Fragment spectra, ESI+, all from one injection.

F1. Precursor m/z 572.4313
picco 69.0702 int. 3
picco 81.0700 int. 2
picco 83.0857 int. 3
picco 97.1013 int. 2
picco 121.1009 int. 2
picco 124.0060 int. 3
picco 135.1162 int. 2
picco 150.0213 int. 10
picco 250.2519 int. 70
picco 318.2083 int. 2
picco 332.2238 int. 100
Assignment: Ion formula C32H62NO5S+; adduct and structure open. Likely class: Fatty Acyls. It comes off at 1617 s.
Peak assignments: 150.0213 = C4H8NO3S+; 250.2519 = C17H32N+; 332.2238 = C17H34NO3S+
Ranked candidates: CCCCCC=CCCCCCCCC(=O)NC(CS(=O)(=O)O)C(O)C=CCCCCCCCCCCCC as [M+H]+ (0.28); CC(C)CCCCCCCCCC=CC(O)C(CS(=O)(=O)O)NC(=O)C(O)CCCCCCCCCCC(C)C as [M+H-H2O]+ (0.09); none of these (0.63)

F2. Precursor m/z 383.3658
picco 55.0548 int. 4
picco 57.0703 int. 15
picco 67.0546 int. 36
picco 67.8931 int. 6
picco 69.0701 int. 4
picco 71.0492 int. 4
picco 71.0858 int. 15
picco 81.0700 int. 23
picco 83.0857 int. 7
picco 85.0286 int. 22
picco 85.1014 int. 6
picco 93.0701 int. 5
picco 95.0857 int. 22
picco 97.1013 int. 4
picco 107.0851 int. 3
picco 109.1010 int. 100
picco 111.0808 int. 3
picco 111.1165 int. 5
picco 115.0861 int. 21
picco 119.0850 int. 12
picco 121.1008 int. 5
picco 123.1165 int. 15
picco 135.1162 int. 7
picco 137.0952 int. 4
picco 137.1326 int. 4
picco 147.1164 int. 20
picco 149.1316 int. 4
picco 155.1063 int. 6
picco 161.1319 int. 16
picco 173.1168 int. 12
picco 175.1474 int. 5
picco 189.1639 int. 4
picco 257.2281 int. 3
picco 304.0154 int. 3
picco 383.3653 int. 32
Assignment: Ion formula C28H47+; adduct and structure open. Likely class: Steroids and steroid derivatives. It comes off at 1619 s.
Peak assignments: 57.0703 = C4H9+; 67.0546 = C5H7+; 69.0701 = C5H9+; 71.0858 = C5H11+; 81.0700 = C6H9+; 83.0857 = C6H11+; 85.1014 = C6H13+; 93.0701 = C7H9+; 95.0857 = C7H11+; 97.1013 = C7H13+; 109.1010 = C8H13+; 111.1165 = C8H15+; 119.0850 = C9H11+; 121.1008 = C9H13+; 123.1165 = C9H15+; 135.1162 = C10H15+; 147.1164 = C11H15+; 149.1316 = C11H17+; 161.1319 = C12H17+; 175.1474 = C13H19+; 189.1639 = C14H21+; 383.3653 = C28H47+ (precursor)
Ranked candidates for C28H48O [M+H-H2O]+: Campesterol, CC(C)C(C)CCC(C)C1CCC2C3CC=C4CC(O)CCC4(C)C3CCC12C (0.14); none of these (0.86)

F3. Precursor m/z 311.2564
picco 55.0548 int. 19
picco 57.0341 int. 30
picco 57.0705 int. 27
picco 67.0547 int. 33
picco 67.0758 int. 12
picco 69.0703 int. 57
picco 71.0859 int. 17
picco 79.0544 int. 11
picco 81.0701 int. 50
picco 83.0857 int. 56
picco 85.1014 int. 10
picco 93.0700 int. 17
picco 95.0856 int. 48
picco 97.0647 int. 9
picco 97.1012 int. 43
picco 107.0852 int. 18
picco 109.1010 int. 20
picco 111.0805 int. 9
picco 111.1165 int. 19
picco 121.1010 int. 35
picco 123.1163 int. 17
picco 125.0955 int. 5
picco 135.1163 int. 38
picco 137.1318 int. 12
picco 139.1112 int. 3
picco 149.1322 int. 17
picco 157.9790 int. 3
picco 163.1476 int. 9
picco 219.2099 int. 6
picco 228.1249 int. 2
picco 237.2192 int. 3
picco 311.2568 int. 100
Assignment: Ion formula C19H35O3+; adduct and structure open. Likely class: Glycerolipids. Possibly formed in the source. It comes off at 1618 s.
Peak assignments: 55.0548 = C4H7+; 57.0341 = C3H5O+; 57.0705 = C4H9+; 67.0547 = C5H7+; 69.0703 = C5H9+; 71.0859 = C5H11+; 79.0544 = C6H7+; 81.0701 = C6H9+; 83.0857 = C6H11+; 85.1014 = C6H13+; 93.0700 = C7H9+; 95.0856 = C7H11+; 97.0647 = C6H9O+; 97.1012 = C7H13+; 107.0852 = C8H11+; 109.1010 = C8H13+; 111.0805 = C7H11O+; 111.1165 = C8H15+; 121.1010 = C9H13+; 123.1163 = C9H15+; 125.0955 = C8H13O+; 135.1163 = C10H15+; 137.1318 = C10H17+; 139.1112 = C9H15O+; 149.1322 = C11H17+; 163.1476 = C12H19+; 219.2099 = C16H27+ loss of C3H8O3; 311.2568 = C19H35O3+ (precursor)

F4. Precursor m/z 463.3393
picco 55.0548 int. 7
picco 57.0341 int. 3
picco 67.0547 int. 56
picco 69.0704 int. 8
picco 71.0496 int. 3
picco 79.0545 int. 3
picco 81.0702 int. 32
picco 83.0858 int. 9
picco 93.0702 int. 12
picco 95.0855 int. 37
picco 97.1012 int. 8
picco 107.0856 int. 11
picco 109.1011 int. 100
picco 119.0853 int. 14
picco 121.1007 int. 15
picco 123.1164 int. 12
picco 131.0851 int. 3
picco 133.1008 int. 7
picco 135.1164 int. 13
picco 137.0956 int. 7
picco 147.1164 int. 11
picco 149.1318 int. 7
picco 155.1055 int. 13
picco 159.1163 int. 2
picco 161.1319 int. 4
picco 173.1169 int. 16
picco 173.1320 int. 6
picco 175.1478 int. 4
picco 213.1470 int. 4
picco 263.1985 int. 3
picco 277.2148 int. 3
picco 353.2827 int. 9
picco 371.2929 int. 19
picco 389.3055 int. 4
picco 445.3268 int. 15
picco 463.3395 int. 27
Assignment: Ion formula C28H47O5+; adduct and structure open. It comes off at 1618 s.
Peak assignments: 55.0548 = C4H7+; 67.0547 = C5H7+; 69.0704 = C5H9+; 81.0702 = C6H9+; 83.0858 = C6H11+; 93.0702 = C7H9+; 95.0855 = C7H11+; 97.1012 = C7H13+; 107.0856 = C8H11+; 109.1011 = C8H13+; 119.0853 = C9H11+; 121.1007 = C9H13+; 123.1164 = C9H15+; 133.1008 = C10H13+; 135.1164 = C10H15+; 137.0956 = C9H13O+; 147.1164 = C11H15+; 149.1318 = C11H17+; 155.1055 = C9H15O2+; 161.1319 = C12H17+; 173.1169 = C9H17O3+; 173.1320 = C13H17+; 353.2827 = C25H37O+; 371.2929 = C25H39O2+ loss of C3H8O3; 463.3395 = C28H47O5+ (precursor)

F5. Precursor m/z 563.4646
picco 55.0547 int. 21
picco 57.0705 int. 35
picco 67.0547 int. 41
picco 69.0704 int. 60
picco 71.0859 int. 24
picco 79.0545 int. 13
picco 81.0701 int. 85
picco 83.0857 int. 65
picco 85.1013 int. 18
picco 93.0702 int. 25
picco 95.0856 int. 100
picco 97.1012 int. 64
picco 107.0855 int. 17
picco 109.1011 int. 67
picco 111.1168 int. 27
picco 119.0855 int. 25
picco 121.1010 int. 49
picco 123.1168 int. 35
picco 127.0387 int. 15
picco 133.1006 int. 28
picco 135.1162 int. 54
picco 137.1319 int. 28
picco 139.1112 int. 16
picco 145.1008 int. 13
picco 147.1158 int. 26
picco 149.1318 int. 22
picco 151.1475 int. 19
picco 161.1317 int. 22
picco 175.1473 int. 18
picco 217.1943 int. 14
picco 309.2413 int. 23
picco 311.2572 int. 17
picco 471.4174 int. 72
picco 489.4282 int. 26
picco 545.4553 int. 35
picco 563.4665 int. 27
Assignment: Tentative composition C35H63O5+. It comes off at 1618 s.
Peak assignments: 55.0547 = C4H7+; 57.0705 = C4H9+; 67.0547 = C5H7+; 69.0704 = C5H9+; 71.0859 = C5H11+; 79.0545 = C6H7+; 81.0701 = C6H9+; 83.0857 = C6H11+; 85.1013 = C6H13+; 93.0702 = C7H9+; 95.0856 = C7H11+; 97.1012 = C7H13+; 107.0855 = C8H11+; 109.1011 = C8H13+; 111.1168 = C8H15+; 119.0855 = C9H11+; 121.1010 = C9H13+; 123.1168 = C9H15+; 127.0387 = C6H7O3+; 133.1006 = C10H13+; 135.1162 = C10H15+; 137.1319 = C10H17+; 139.1112 = C9H15O+; 145.1008 = C11H13+; 147.1158 = C11H15+; 149.1318 = C11H17+; 151.1475 = C11H19+; 161.1317 = C12H17+; 175.1473 = C13H19+; 217.1943 = C16H25+; 309.2413 = C19H33O3+; 311.2572 = C19H35O3+; 471.4174 = C32H55O2+ loss of C3H8O3; 489.4282 = C32H57O3+ loss of C3H6O2; 545.4553 = C35H61O4+ loss of H2O; 563.4665 = C35H63O5+ (precursor)

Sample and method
Species: Erythrobacter vulgaris
Instrument: Q Exactive Plus
Preparation in this study: Bacterial metabolite extracts analysed on a Q Exactive Plus LC-MS/MS.
This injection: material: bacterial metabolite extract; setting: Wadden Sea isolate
Project: microbeMASST submission MPI Bremen
